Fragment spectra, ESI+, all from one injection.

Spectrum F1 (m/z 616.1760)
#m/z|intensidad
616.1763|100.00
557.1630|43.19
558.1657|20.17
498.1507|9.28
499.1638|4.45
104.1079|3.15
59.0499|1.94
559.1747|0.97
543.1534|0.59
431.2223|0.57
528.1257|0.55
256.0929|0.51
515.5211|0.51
No confident match or formula. Eluted at 3.2 min.

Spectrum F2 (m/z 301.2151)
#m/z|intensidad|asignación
255.2101|100.00|C19H27+ (CH2O2 lost)
282.2783|75.68|
301.2152|64.55|precursor
283.2818|37.79|
256.2138|29.22|
109.1012|23.56|C8H13+
147.1170|22.75|C11H15+
133.1012|19.35|C10H13+
95.0855|17.87|C7H11+
67.0545|15.99|C5H7+
81.0700|15.78|C6H9+
199.1483|15.58|C15H19+
283.2052|15.03|C20H27O+ (H2O lost)
173.1327|13.65|C13H17+
131.0858|13.32|C10H11+
56.0499|13.27|
252.2681|12.96|
121.1026|11.89|
69.0701|11.83|C5H9+
135.1170|11.54|C10H15+
143.0875|11.25|
93.0699|10.84|C7H9+
The ion is C20H29O2+. Estimated probability 0.96. Eluted at 3.2 min.

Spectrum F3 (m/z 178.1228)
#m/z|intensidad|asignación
178.1227|100.00|precursor
119.0493|52.34|C8H7O+ (C3H9N lost)
58.0656|21.13|C3H8N+
91.0542|15.12|C7H7+ (C4H9NO lost)
155.9746|8.37|
88.0218|6.84|
120.0539|5.46|
95.0864|3.06|C7H11+ (C4H5NO lost)
119.0867|1.76|
105.0709|1.70|
172.9541|1.69|
81.0704|1.45|
161.1340|1.33|
59.0736|1.15|
142.9680|1.05|
132.9603|1.05|
93.0704|0.94|
133.1024|0.92|
162.0565|0.89|
79.0550|0.86|
123.0822|0.82|
59.0693|0.75|
The ion is C11H16NO+. Estimated probability 1.00. Eluted at 3.3 min.
Possible structures for C11H16NO [M]+ (probability): (3-formylphenyl)methyl-trimethylazanium, C[N+](C)(C)Cc1cccc(C=O)c1: 0.34 | (2-formylphenyl)methyl-trimethylazanium, C[N+](C)(C)Cc1ccccc1C=O: 0.27 | trimethyl(phenacyl)azanium, C[N+](C)(C)CC(=O)c1ccccc1: 0.16 | (4-formylphenyl)methyl-trimethylazanium, C[N+](C)(C)Cc1ccc(C=O)cc1: 0.04 | something else: 0.19

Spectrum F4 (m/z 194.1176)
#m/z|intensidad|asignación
194.1177|100.00|precursor
135.0442|51.66|C8H7O2+ (C3H9N lost)
109.9587|25.71|
167.0701|16.26|
58.0656|14.69|C3H8N+
95.0490|13.66|C6H7O+ (C5H9NO lost)
113.9637|7.19|
149.0602|5.27|C9H9O2+ (C2H7N lost)
153.9504|5.11|
91.0581|4.83|
131.9757|4.68|
171.9615|4.65|
108.9620|3.67|
172.9799|3.49|
136.0491|3.27|
79.0550|3.10|C6H7+
149.9630|2.84|
107.0502|2.65|C7H7O+ (C4H9NO lost)
81.0702|1.89|
131.9523|1.76|
67.0549|1.75|
107.0865|1.69|
The ion is C11H16NO2+. Estimated probability 0.92. Eluted at 3.6 min.
Possible structures for C11H16NO2 [M]+ (probability): (4-carboxyphenyl)methyl-trimethylazanium, C[N+](C)(C)Cc1ccc(C(=O)O)cc1: 0.22 | (3-carboxyphenyl)methyl-trimethylazanium, C[N+](C)(C)Cc1cccc(C(=O)O)c1: 0.06 | something else: 0.72

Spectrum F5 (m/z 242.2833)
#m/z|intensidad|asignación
242.2838|100.00|precursor
57.0703|44.56|C4H9+
71.0857|31.71|C5H11+
85.1011|18.19|C6H13+
72.0896|1.87|
58.0739|1.57|
184.0376|1.42|
228.8610|1.21|
90.9932|1.17|
109.1018|1.10|
82.8655|0.95|
The ion is C16H36N+. Likely class: Organonitrogen compounds. Estimated probability 1.00. Eluted at 3.6 min.

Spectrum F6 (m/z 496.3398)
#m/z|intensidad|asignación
184.0735|100.00|C5H15NO4P+
104.1070|74.85|C5H14NO+
86.0964|15.69|C5H12N+
496.3400|9.92|precursor
185.0769|5.73|
124.9999|5.59|C2H6O4P+
105.1103|4.38|
60.0812|4.24|C3H10N+
478.3287|4.16|C24H49NO6P+ (H2O lost)
313.2726|2.29|
479.3332|1.30|
87.0997|1.06|
LPC 16:0, C24H50NO7P, [M+H]+; lysophosphatidylcholine by its class-specific fragments. Branching and the place of the chain on the backbone are not determined. Eluted at 3.9 min.

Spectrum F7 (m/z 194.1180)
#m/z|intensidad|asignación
194.1178|100.00|precursor
135.0442|51.76|C8H7O2+ (C3H9N lost)
109.9587|23.83|
58.0656|15.93|C3H8N+
167.0726|10.71|
153.9485|6.12|
95.0490|5.93|C6H7O+ (C5H9NO lost)
136.0476|5.65|
113.9639|5.40|
108.9612|4.86|
131.9745|4.35|
171.9617|3.49|
149.9634|3.47|
149.0616|3.32|
172.9802|2.90|
107.0503|2.83|C7H7O+ (C4H9NO lost)
133.1026|2.39|
89.0601|1.40|
126.9731|1.34|
131.9524|1.26|
81.0706|1.26|
125.9653|1.13|
The ion is C11H16NO2+. Estimated probability 0.92. Eluted at 3.9 min.
Possible structures for C11H16NO2 [M]+ (probability): (4-carboxyphenyl)methyl-trimethylazanium, C[N+](C)(C)Cc1ccc(C(=O)O)cc1: 0.22 | (3-carboxyphenyl)methyl-trimethylazanium, C[N+](C)(C)Cc1cccc(C(=O)O)c1: 0.06 | something else: 0.72

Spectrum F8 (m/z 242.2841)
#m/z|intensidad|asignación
242.2841|100.00|precursor
57.0704|42.36|C4H9+
71.0858|30.76|C5H11+
85.1013|20.68|C6H13+
58.0737|2.45|
72.0891|2.35|
86.1054|1.48|
183.1186|0.70|
83.0862|0.66|
69.0706|0.60|
The ion is C16H36N+. Likely class: Organonitrogen compounds. Estimated probability 1.00. Eluted at 4.0 min.

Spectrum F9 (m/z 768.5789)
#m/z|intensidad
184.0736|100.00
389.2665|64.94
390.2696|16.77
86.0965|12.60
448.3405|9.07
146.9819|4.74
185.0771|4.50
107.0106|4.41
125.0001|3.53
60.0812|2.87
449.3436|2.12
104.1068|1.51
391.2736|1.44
Unknown. Eluted at 4.0 min.

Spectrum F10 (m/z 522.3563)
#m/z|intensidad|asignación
184.0736|100.00|C5H15NO4P+
104.1070|65.48|C5H14NO+
86.0965|15.93|C5H12N+
522.3560|8.73|precursor
125.0000|5.89|C2H6O4P+
185.0771|5.55|
60.0812|4.76|C3H10N+
105.1104|3.99|
504.3451|3.59|
339.2892|2.15|
505.3485|1.29|
Level 3: LPC 18:1 | C26H52NO7P | [M+H]+. Eluted at 4.0 min.

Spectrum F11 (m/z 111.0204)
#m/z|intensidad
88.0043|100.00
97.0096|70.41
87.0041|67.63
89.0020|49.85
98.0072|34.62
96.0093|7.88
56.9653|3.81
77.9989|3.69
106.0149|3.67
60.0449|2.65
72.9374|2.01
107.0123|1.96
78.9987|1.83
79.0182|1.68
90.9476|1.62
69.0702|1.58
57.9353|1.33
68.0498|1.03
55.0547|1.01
Not annotated. Eluted at 4.0 min.

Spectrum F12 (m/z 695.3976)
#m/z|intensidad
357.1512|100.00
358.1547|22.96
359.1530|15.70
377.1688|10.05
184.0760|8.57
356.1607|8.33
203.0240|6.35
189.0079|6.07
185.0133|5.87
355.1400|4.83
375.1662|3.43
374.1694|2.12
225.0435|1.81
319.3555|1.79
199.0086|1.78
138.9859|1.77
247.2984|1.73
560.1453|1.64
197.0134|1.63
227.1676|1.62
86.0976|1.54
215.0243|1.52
Not annotated. Eluted at 4.0 min.

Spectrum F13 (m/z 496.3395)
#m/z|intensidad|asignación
184.0736|100.00|C5H15NO4P+
104.1070|83.94|C5H14NO+
86.0965|16.55|C5H12N+
496.3384|10.47|precursor
125.0000|6.48|C2H6O4P+
185.0771|6.25|
105.1103|4.89|
60.0812|4.24|C3H10N+
478.3297|4.17|C24H49NO6P+ (H2O lost)
313.2728|1.99|
479.3337|1.29|
Fragments are those of a lysophosphatidylcholine. Mass fits LPC 16:0, C24H50NO7P, as [M+H]+. Eluted at 4.1 min.

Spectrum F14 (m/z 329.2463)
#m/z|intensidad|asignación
329.2466|100.00|precursor
131.0858|39.62|C10H11+
81.0701|36.55|C6H9+
159.1170|33.25|C12H15+
145.1014|33.03|C11H13+
117.0701|32.25|C9H9+
133.1015|30.00|C10H13+
95.0865|29.05|C7H11+
91.0543|28.96|C7H7+
93.0699|28.81|C7H9+
173.1327|28.30|C13H17+
67.0545|27.61|C5H7+
119.0858|26.59|C9H11+
135.1169|25.88|C10H15+
105.0700|25.56|C8H9+
161.1326|20.65|C12H17+
79.0544|20.12|C6H7+
147.1171|19.65|C11H15+
107.0857|18.65|C8H11+
121.1013|17.10|C9H13+
240.1033|16.39|
201.1641|15.65|C15H21+
The ion is C22H33O2+. Estimated probability 1.00. Eluted at 4.1 min.

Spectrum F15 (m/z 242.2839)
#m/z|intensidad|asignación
242.2841|100.00|precursor
57.0704|38.62|C4H9+
71.0858|29.81|C5H11+
85.1013|19.78|C6H13+
72.0897|2.14|
58.0741|2.00|
86.1054|1.67|
99.1178|0.67|
69.0707|0.55|
95.0862|0.53|
The ion is C16H36N+. Likely class: Organonitrogen compounds. Estimated probability 1.00. Eluted at 4.1 min.

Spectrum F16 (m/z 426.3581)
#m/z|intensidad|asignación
85.0285|100.00|C4H5O2+
426.3584|41.36|precursor
60.0812|12.24|C3H10N+
86.0318|4.68|
57.0704|2.38|
144.1023|2.37|
86.0965|2.05|
367.2838|1.99|
95.0855|1.97|
81.0700|1.96|
83.0856|1.83|
184.0741|1.82|
109.1014|1.61|
69.0703|1.44|
135.1175|1.42|
The ion is C25H48NO4+. Likely class: Fatty Acyls. Estimated probability 1.00. Eluted at 4.1 min.

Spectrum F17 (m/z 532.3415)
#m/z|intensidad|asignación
391.3206|100.00|C25H43O3+
104.1071|87.21|C5H14NO+
62.0604|56.45|C2H8NO+
392.3249|30.91|
81.0702|27.66|C6H9+
95.0865|24.89|C7H11+
184.0761|22.00|C12H10NO+
86.0973|19.82|C5H12N+
69.0707|18.47|C5H9+
195.0064|17.72|
360.3327|17.48|
93.0709|17.26|C7H9+
67.0551|16.69|C5H7+
121.1029|15.09|
109.1024|13.87|C8H13+
83.0862|11.87|C6H11+
79.0547|11.47|C6H7+
107.0863|8.27|C8H11+
135.1180|7.40|C10H15+
119.0868|7.20|C9H11+
317.2895|6.74|
97.1018|6.55|C7H13+
The ion is C27H51NO7P+. Likely class: Glycerophospholipids. Estimated probability 0.94. Eluted at 4.2 min.

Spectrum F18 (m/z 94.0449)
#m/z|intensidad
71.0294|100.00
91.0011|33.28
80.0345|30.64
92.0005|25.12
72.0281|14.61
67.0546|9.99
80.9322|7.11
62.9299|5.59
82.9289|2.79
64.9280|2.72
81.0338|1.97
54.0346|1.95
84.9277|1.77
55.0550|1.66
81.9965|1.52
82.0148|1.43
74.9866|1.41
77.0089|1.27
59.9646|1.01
No confident match or formula. Eluted at 4.2 min.

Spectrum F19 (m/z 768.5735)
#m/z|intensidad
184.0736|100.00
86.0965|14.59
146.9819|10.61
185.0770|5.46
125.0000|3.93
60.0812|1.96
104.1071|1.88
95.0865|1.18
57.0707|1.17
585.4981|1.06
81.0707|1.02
Not annotated. Eluted at 4.2 min.

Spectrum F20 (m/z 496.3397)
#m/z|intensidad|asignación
184.0736|100.00|C5H15NO4P+
104.1070|76.86|C5H14NO+
86.0965|16.89|C5H12N+
496.3401|11.65|precursor
185.0771|6.30|
125.0000|5.08|C2H6O4P+
60.0812|4.94|C3H10N+
478.3297|4.72|C24H49NO6P+ (H2O lost)
105.1104|4.61|
313.2727|2.01|
479.3331|1.52|
58.0654|1.45|
87.0997|1.28|
57.0703|1.24|
87.0441|1.13|
Level 3: LPC 16:0 | C24H50NO7P | [M+H]+. Eluted at 4.3 min.

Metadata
Source: Mus musculus
Acquired on: Q-Exactive
Preparation in this study: Portal vein blood, C18 reversed-phase LC-MS in positive mode on a Q-Exactive.
Sample: time: 6 weeks; latitude and longitude as deposited: 32.84 N, 117.26 W; material: portal vein blood; medium: high-fat diet; treatment: air (control); genotype: LDLR knockout; method: C18 reversed-phase, positive mode, Q-Exactive
Project: Mouse Blood Metabolites
Tags: Mouse, Blood
MassIVE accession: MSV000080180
